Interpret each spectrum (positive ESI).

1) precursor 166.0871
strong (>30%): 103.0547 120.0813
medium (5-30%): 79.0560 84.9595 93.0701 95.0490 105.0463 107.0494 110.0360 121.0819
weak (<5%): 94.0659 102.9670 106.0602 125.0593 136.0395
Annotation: Formula C9H11NO2, ion [M+H]+. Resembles Phenylalanine (NC(Cc1ccccc1)C(=O)O) but not peak for peak; possibly an isomer. Class: Carboxylic acids and derivatives. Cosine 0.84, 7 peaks. Eluted at 80 s.
Annotated peaks: m/z 79.0560 C6H7+ | m/z 93.0701 C7H9+ | m/z 95.0490 C6H7O+ | m/z 103.0547 C8H7+ | m/z 107.0494 C7H7O+ | m/z 120.0813 C8H10N+

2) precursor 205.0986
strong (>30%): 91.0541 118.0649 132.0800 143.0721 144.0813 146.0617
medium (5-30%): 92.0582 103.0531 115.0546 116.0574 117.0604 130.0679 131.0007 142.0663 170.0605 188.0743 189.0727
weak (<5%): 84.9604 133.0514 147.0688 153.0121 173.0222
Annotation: Level 2: Tryptophan | C11H12N2O2 | [M+H]+ | c1cccc2c(CC(N)C(=O)O)c[nH]c12. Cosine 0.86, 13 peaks. Eluted at 98 s.
Annotated peaks: m/z 91.0541 C7H7+ | m/z 115.0546 C9H7+ | m/z 118.0649 C8H8N+ (*c1c[nH]c2ccccc12) | m/z 132.0800 C9H10N+ (*Cc1c[nH]c2ccccc12) | m/z 142.0663 C10H8N+ | m/z 144.0813 C10H10N+ | m/z 146.0617 C9H8NO+ | m/z 170.0605 C11H8NO+

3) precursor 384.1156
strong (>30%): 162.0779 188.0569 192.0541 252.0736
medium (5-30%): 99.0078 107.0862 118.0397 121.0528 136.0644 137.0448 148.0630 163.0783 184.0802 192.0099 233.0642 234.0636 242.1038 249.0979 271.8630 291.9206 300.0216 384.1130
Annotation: Level 3: C14H17N5O8 | [M+H]+ | S-N6-succinyladenosine or isomer | O=C(O)CC(Nc1ncnc2c1ncn2C1OC(CO)C(O)C1O)C(=O)O. Compound class: Nucleosides, nucleotides, and analogues / Purine nucleosides. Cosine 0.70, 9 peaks. Eluted at 104 s.
Annotated peaks: m/z 148.0630 C6H6N5+ | m/z 252.0736 C9H10N5O4+ | m/z 384.1130 precursor

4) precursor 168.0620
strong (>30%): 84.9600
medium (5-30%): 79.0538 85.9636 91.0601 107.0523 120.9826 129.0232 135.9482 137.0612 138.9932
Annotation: Unknown. Eluted at 105 s.

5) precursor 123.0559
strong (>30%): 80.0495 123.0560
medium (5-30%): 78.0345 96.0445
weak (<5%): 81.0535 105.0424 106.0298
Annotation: The ion is C6H7N2O+. Class: Pyridines and derivatives. Eluted at 127 s.
Annotated peaks: m/z 78.0345 C5H4N+ | m/z 80.0495 C5H6N+ | m/z 96.0445 C5H6NO+ | m/z 106.0298 C6H4NO+ | m/z 123.0560 precursor

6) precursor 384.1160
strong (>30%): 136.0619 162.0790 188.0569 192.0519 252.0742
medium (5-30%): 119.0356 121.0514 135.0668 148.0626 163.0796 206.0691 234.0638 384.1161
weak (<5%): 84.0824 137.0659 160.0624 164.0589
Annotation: [M+H]+, C14H17N5O8, O=C(O)CC(Nc1ncnc2c1ncn2C1OC(CO)C(O)C1O)C(=O)O, S-N6-succinyladenosine [level 2]. Compound class: Purine nucleosides. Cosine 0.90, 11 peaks. Eluted at 135 s.
Annotated peaks: m/z 148.0626 C6H6N5+ | m/z 252.0742 C9H10N5O4+ (*n1cnc2c(NC(CC(=O)O)C(=O)O)ncnc21) | m/z 384.1161 precursor

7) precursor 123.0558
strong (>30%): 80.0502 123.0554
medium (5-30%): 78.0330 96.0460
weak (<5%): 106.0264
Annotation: C6H6N2O, seen as [M+H]+; assigned to Nicotinamide, NC(=O)c1cccnc1. Class: Pyridines and derivatives. Eluted at 176 s.
Possible structures for C6H6N2O [M+H]+ (probability): Nicotinamide, NC(=O)c1cccnc1: 0.90 | none of these: 0.10
Annotated peaks: m/z 78.0330 C5H4N+ | m/z 80.0502 C5H6N+ | m/z 96.0460 C5H6NO+ | m/z 123.0554 precursor

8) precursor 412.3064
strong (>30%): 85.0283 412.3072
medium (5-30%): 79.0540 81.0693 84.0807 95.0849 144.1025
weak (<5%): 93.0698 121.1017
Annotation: Fragments are those of a acylcarnitine. Mass fits CAR 16:2;O, C23H41NO5, as [M+H]+. Eluted at 183 s.
Annotated peaks: m/z 79.0540 C6H7+ | m/z 81.0693 C6H9+ | m/z 84.0807 C5H10N+ | m/z 85.0283 C4H5O2+ | m/z 93.0698 C7H9+ | m/z 95.0849 C7H11+ | m/z 144.1025 C7H14NO2+ | m/z 412.3072 precursor

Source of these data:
Source: Mus musculus
Mass spectrometer: maXis
Health: uninfected control
Material: heart tissue
Title: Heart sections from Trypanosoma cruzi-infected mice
